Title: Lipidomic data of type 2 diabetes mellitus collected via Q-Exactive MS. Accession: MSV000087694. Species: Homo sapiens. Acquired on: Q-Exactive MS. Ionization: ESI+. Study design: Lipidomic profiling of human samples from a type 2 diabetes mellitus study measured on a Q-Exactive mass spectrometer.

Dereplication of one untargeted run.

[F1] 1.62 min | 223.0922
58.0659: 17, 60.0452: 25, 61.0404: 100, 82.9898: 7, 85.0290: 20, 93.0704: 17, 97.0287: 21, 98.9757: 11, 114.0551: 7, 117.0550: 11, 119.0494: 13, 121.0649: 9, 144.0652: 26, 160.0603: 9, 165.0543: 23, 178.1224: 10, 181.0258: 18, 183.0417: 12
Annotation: Likely formula C7H14N2O6 ([M+H]+, ion C7H15N2O6+). (p = 0.99).
Fragment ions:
58.0659 C3H8N+
60.0452 C2H6NO+
85.0290 C4H5O2+
97.0287 C5H5O2+
114.0551 C5H8NO2+
117.0550 C5H9O3+
144.0652 C6H10NO3+ (CH5NO3 lost)
160.0603 C6H10NO4+ (CH5NO2 lost)
Ranked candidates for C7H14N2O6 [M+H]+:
NC(=O)NC1OC(CO)C(O)C(O)C1O: 0.44
something else: 0.56

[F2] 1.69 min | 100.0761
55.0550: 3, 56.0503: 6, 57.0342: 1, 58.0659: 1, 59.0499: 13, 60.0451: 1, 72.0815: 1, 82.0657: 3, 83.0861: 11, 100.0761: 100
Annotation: Ion formula C5H10NO+; adduct and structure open. (p = 1.00).
Fragment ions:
55.0550 C4H7+ (CH3NO lost)
56.0503 C3H6N+ (C2H4O lost)
57.0342 C3H5O+ (C2H5N lost)
59.0499 C3H7O+ (C2H3N lost)
60.0451 C2H6NO+ (C3H4 lost)
72.0815 C4H10N+ (CO lost)
82.0657 C5H8N+ (H2O lost)
100.0761 precursor

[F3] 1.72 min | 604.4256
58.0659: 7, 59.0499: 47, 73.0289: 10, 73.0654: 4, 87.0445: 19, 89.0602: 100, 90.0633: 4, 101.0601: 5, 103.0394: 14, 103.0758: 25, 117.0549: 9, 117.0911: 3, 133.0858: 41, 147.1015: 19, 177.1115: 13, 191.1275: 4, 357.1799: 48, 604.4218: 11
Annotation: Likely formula C28H58O12 ([M+NH4]+, ion C28H62NO12+). Likely class: Organooxygen compounds. (p = 0.98).
Fragment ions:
59.0499 C3H7O+
73.0289 C3H5O2+
87.0445 C4H7O2+
89.0602 C4H9O2+
101.0601 C5H9O2+
103.0394 C4H7O3+
103.0758 C5H11O2+
117.0549 C5H9O3+
133.0858 C6H13O3+
147.1015 C7H15O3+
191.1275 C9H19O4+
604.4218 precursor

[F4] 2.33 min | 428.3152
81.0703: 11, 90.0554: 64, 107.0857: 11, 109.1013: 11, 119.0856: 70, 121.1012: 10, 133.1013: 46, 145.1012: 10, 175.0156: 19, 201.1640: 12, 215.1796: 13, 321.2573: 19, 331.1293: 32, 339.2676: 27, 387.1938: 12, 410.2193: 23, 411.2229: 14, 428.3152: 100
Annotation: Ion formula C27H42NO3+; adduct and structure open. Likely class: Steroids and steroid derivatives. (p = 1.00).
Fragment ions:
81.0703 C6H9+
90.0554 C3H8NO2+
107.0857 C8H11+
109.1013 C8H13+
119.0856 C9H11+
121.1012 C9H13+
133.1013 C10H13+
145.1012 C11H13+
201.1640 C15H21+
215.1796 C16H23+
428.3152 precursor

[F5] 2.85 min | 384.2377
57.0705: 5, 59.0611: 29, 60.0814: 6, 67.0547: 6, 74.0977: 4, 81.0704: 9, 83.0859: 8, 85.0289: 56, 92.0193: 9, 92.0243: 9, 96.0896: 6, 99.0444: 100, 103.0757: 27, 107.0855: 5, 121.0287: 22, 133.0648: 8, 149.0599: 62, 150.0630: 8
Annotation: [M+H]+ of CAR 13:3;O2, C20H33NO6 (rule-based lipid annotation).
Fragment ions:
57.0705 C4H9+
60.0814 C3H10N+
67.0547 C5H7+
81.0704 C6H9+
83.0859 C6H11+
85.0289 C4H5O2+
99.0444 C5H7O2+
103.0757 C5H11O2+
107.0855 C8H11+
121.0287 C7H5O2+
133.0648 C9H9O+
149.0599 C9H9O2+

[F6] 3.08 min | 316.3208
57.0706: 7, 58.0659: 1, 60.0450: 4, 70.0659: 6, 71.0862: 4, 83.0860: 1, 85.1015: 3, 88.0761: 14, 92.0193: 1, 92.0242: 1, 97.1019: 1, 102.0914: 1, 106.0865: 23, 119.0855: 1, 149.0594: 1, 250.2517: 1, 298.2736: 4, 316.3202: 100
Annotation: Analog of 2,2'-(Tetradecylimino)diethanol (CCCCCCCCCCCCCCN(CCO)CCO); mass difference +14.0157, +CH2. (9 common, 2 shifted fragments) Ion C19H42NO2+, neutral C19H41NO2. The link is tentative.
Fragment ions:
57.0706 C4H9+
58.0659 C3H8N+
60.0450 C2H6NO+
70.0659 C4H8N+
71.0862 C5H11+
83.0860 C6H11+
85.1015 C6H13+
88.0761 C4H10NO+
102.0914 C5H12NO+
106.0865 C4H12NO2+
316.3202 precursor

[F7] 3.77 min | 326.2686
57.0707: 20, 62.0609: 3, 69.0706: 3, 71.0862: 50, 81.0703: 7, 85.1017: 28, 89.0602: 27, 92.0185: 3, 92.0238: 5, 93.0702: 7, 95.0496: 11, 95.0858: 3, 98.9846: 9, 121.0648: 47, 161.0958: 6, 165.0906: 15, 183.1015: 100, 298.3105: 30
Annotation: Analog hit: MG 18:3 | [M+NH4]+ | delta -44.0262 | -C2H4O. (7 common, 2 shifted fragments) Ion C19H36NO3+, neutral C19H32O3. Treat the relationship as a lead only.
Fragment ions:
57.0707 C4H9+
71.0862 C5H11+
85.1017 C6H13+
93.0702 C7H9+
95.0496 C6H7O+
121.0648 C8H9O+
165.0906 C10H13O2+
183.1015 C10H15O3+

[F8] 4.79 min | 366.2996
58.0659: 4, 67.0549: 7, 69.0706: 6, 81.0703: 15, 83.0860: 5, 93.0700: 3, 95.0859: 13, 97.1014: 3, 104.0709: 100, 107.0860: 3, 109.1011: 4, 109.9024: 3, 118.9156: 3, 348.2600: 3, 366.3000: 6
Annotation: Likely formula C22H39NO3 ([M+H]+, ion C22H40NO3+). (p = 0.91).
Fragment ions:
67.0549 C5H7+
69.0706 C5H9+
81.0703 C6H9+
83.0860 C6H11+
95.0859 C7H11+
104.0709 C4H10NO2+
109.1011 C8H13+
366.3000 precursor

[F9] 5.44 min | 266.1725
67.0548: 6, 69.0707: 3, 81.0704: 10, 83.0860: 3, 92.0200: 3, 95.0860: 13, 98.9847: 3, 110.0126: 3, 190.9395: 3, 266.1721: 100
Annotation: Ion formula C13H25NNaO3+; adduct and structure open. Another ion of the same compound would help confirm this. (p = 0.98).
Fragment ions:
67.0548 C5H7+
69.0707 C5H9+
81.0704 C6H9+
83.0860 C6H11+
95.0860 C7H11+
266.1721 precursor

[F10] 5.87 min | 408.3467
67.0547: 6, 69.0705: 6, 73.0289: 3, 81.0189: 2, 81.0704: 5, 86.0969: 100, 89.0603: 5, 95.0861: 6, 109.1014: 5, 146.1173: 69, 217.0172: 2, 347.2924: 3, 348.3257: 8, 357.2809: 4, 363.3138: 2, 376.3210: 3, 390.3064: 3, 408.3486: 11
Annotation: Likely formula C25H45NO3 ([M+H]+, ion C25H46NO3+). Likely class: Carboxylic acids and derivatives. (p = 0.90).
Fragment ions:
67.0547 C5H7+
69.0705 C5H9+
81.0704 C6H9+
86.0969 C5H12N+
95.0861 C7H11+
109.1014 C8H13+
146.1173 C7H16NO2+
408.3486 precursor

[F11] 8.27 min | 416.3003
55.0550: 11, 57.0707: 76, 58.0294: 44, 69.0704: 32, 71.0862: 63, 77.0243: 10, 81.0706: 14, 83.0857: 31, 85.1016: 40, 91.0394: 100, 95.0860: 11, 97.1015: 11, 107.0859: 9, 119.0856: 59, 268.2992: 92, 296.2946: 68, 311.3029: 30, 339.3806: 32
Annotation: Ion formula C22H42NO6+; adduct and structure open. (p = 0.92).
Fragment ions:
55.0550 C4H7+
57.0707 C4H9+
58.0294 C2H4NO+
69.0704 C5H9+
71.0862 C5H11+
77.0243 C2H5O3+
81.0706 C6H9+
83.0857 C6H11+
85.1016 C6H13+
91.0394 C3H7O3+
95.0860 C7H11+
97.1015 C7H13+
107.0859 C8H11+
119.0856 C9H11+

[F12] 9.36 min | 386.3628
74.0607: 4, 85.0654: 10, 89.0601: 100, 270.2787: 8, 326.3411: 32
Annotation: Ion formula C23H48NO3+; adduct and structure open. (p = 0.95).
Fragment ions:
74.0607 C3H8NO+
85.0654 C5H9O+

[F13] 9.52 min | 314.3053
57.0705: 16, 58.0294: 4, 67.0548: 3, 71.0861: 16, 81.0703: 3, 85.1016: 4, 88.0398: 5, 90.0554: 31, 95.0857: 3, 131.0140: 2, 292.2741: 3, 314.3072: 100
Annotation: Likely formula C19H39NO2 ([M+H]+, ion C19H40NO2+). (p = 0.71).
Fragment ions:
57.0705 C4H9+
58.0294 C2H4NO+
67.0548 C5H7+
71.0861 C5H11+
81.0703 C6H9+
85.1016 C6H13+
88.0398 C3H6NO2+
90.0554 C3H8NO2+
95.0857 C7H11+
314.3072 precursor

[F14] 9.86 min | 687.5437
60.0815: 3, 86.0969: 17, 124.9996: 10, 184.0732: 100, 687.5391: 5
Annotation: Lipid: SM 33:2;O2 (C38H75N2O6P, [M+H]+). Only the total of carbons and double bonds is known.
Fragment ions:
86.0969 C5H12N+
124.9996 C2H6O4P+
184.0732 C5H15NO4P+
687.5391 precursor

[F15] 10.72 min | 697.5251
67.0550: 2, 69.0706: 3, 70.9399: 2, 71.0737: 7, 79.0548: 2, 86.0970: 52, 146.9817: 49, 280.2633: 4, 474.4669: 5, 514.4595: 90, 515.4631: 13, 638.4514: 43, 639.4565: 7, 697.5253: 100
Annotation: Ion formula C37H75N2NaO6P+; adduct and structure open. Likely class: Sphingolipids. (p = 0.99).
Fragment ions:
86.0970 C5H12N+
146.9817 C2H5NaO4P+
514.4595 C32H61NNaO2+
697.5253 precursor

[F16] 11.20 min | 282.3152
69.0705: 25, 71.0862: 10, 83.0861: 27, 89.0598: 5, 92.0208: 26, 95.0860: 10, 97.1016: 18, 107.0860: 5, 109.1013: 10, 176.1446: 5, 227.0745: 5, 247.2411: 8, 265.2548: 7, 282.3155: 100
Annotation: Ion formula C19H40N+; adduct and structure open. (p = 1.00).
Fragment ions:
69.0705 C5H9+
71.0862 C5H11+
83.0861 C6H11+
95.0860 C7H11+
97.1016 C7H13+
109.1013 C8H13+
282.3155 precursor

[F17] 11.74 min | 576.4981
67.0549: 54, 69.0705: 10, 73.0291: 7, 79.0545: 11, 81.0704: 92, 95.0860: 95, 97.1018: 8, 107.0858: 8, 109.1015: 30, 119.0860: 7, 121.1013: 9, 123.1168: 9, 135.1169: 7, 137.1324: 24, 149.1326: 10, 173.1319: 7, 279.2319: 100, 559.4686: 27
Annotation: Likely formula C36H62O4 ([M+NH4]+, ion C36H66NO4+). (p = 0.81).
Fragment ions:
67.0549 C5H7+
69.0705 C5H9+
73.0291 C3H5O2+
79.0545 C6H7+
81.0704 C6H9+
95.0860 C7H11+
97.1018 C7H13+
107.0858 C8H11+
109.1015 C8H13+
119.0860 C9H11+
121.1013 C9H13+
123.1168 C9H15+
135.1169 C10H15+
137.1324 C10H17+
149.1326 C11H17+
279.2319 C18H31O2+
Ranked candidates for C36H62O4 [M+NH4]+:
CCCCCC=CCC=CCCCCCCCC(=O)OC(C=CC=CCCCCCCCC(=O)O)CCCCC: 0.07
CCCCCC=CCC=CCCCCCCCC(=O)OC(CCCCCCC=CCC=CCCCCC)C(=O)O: 0.06
something else: 0.87

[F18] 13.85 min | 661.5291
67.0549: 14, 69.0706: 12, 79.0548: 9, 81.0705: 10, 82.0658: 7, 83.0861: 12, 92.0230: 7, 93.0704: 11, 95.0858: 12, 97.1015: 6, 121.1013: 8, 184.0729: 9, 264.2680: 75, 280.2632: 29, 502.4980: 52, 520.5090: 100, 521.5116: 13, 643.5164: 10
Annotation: Ion formula C36H74N2O6P+; adduct and structure open. Likely class: Organic phosphoric acids and derivatives. (p = 1.00).
Fragment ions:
67.0549 C5H7+
69.0706 C5H9+
79.0548 C6H7+
81.0705 C6H9+
82.0658 C5H8N+
83.0861 C6H11+
93.0704 C7H9+
95.0858 C7H11+
97.1015 C7H13+
121.1013 C9H13+
184.0729 C5H15NO4P+
502.4980 C34H64NO+
520.5090 C34H66NO2+

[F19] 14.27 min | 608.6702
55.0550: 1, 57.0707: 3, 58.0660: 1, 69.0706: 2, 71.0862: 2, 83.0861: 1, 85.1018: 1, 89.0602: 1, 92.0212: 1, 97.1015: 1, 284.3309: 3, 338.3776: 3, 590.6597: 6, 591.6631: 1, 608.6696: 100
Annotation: Ion formula C41H86NO+; adduct and structure open. (p = 0.99).
Fragment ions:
55.0550 C4H7+
57.0707 C4H9+
58.0660 C3H8N+
69.0706 C5H9+
71.0862 C5H11+
83.0861 C6H11+
85.1018 C6H13+
97.1015 C7H13+
590.6597 C41H84N+ (H2O lost)
608.6696 precursor

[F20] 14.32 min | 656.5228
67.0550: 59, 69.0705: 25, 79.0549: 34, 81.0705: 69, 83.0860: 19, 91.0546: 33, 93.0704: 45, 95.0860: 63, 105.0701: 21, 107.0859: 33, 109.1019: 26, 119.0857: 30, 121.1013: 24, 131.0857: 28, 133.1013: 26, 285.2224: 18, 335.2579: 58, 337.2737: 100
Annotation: diacylglycerol; DG 38:7; C41H66O5; [M+NH4]+.
Fragment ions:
67.0550 C5H7+
69.0705 C5H9+
79.0549 C6H7+
81.0705 C6H9+
83.0860 C6H11+
91.0546 C7H7+
93.0704 C7H9+
95.0860 C7H11+
105.0701 C8H9+
107.0859 C8H11+
109.1019 C8H13+
119.0857 C9H11+
121.1013 C9H13+
131.0857 C10H11+
133.1013 C10H13+
285.2224 C20H29O+
335.2579 C21H35O3+
337.2737 C21H37O3+

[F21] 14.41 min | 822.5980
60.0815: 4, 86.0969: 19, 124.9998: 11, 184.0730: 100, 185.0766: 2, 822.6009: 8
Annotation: Ion formula C45H86NNaO8P+; adduct and structure open. Likely class: Glycerophospholipids. Another ion of the same compound would help confirm this. (p = 0.96).
Fragment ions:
60.0815 C3H10N+
86.0969 C5H12N+
822.6009 precursor

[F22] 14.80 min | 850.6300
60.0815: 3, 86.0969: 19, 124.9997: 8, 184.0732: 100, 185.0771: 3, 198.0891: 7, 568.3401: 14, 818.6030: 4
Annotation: Ion formula C49H89NO8P+; adduct and structure open. Likely class: Glycerophospholipids. (p = 0.98).
Fragment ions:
86.0969 C5H12N+
124.9997 C2H6O4P+
184.0732 C5H15NO4P+
198.0891 C6H17NO4P+
568.3401 C30H51NO7P+

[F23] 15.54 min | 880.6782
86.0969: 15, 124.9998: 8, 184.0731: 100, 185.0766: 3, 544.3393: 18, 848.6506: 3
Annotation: Ion formula C51H95NO8P+; adduct and structure open. Likely class: Glycerophospholipids. (p = 1.00).
Fragment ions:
86.0969 C5H12N+
124.9998 C2H6O4P+
184.0731 C5H15NO4P+

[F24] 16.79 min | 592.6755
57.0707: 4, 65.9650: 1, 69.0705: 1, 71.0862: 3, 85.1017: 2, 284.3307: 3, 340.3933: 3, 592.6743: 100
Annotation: Ion formula C41H86N+; adduct and structure open. (p = 0.97).
Fragment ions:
57.0707 C4H9+
69.0705 C5H9+
71.0862 C5H11+
85.1017 C6H13+
592.6743 precursor

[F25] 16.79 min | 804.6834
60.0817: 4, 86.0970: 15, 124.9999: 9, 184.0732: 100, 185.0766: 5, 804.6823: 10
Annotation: Lipid: PC O-38:0 (C46H94NO7P, [M+H]+).
Fragment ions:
86.0970 C5H12N+
124.9999 C2H6O4P+
184.0732 C5H15NO4P+
804.6823 precursor

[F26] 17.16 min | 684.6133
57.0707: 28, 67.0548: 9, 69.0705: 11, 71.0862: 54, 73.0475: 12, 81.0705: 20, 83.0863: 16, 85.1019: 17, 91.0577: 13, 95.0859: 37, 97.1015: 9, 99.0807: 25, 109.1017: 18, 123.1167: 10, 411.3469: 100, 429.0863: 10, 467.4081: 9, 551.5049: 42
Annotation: triacylglycerol; TG 38:0; C41H78O6; [M+NH4]+.
Fragment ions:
57.0707 C4H9+
67.0548 C5H7+
69.0705 C5H9+
71.0862 C5H11+
81.0705 C6H9+
83.0863 C6H11+
85.1019 C6H13+
95.0859 C7H11+
97.1015 C7H13+
99.0807 C6H11O+
109.1017 C8H13+
123.1167 C9H15+
411.3469 C25H47O4+
551.5049 C35H67O4+

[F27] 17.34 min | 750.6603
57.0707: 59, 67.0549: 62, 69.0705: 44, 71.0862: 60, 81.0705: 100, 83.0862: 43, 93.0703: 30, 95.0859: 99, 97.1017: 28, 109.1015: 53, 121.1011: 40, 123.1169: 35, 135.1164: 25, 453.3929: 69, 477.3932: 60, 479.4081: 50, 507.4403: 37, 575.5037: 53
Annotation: Level 3: TG 43:2 | C46H84O6 | [M+NH4]+.
Fragment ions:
57.0707 C4H9+
67.0549 C5H7+
69.0705 C5H9+
71.0862 C5H11+
81.0705 C6H9+
83.0862 C6H11+
93.0703 C7H9+
95.0859 C7H11+
97.1017 C7H13+
109.1015 C8H13+
121.1011 C9H13+
123.1169 C9H15+
135.1164 C10H15+
575.5037 C37H67O4+

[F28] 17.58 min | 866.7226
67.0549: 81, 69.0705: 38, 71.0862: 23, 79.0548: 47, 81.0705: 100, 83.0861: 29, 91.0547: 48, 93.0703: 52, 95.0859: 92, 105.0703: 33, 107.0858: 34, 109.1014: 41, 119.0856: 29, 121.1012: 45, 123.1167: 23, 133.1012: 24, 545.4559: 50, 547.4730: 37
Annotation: Likely formula C55H92O6 ([M+NH4]+, ion C55H96NO6+). Likely class: Glycerolipids. (p = 0.95).
Fragment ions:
67.0549 C5H7+
69.0705 C5H9+
71.0862 C5H11+
79.0548 C6H7+
81.0705 C6H9+
83.0861 C6H11+
91.0547 C7H7+
93.0703 C7H9+
95.0859 C7H11+
105.0703 C8H9+
107.0858 C8H11+
109.1014 C8H13+
119.0856 C9H11+
121.1012 C9H13+
123.1167 C9H15+
133.1012 C10H13+
547.4730 C35H63O4+

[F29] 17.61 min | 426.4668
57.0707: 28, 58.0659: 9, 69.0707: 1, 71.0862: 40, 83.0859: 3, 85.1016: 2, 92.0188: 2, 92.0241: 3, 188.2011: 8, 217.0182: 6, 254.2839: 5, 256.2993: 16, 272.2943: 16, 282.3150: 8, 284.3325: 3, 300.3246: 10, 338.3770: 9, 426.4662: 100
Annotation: Ion formula C28H60NO+; adduct and structure open. (p = 0.98).
Fragment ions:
57.0707 C4H9+
58.0659 C3H8N+
71.0862 C5H11+
83.0859 C6H11+
85.1016 C6H13+
188.2011 C11H26NO+
284.3325 C19H42N+
426.4662 precursor
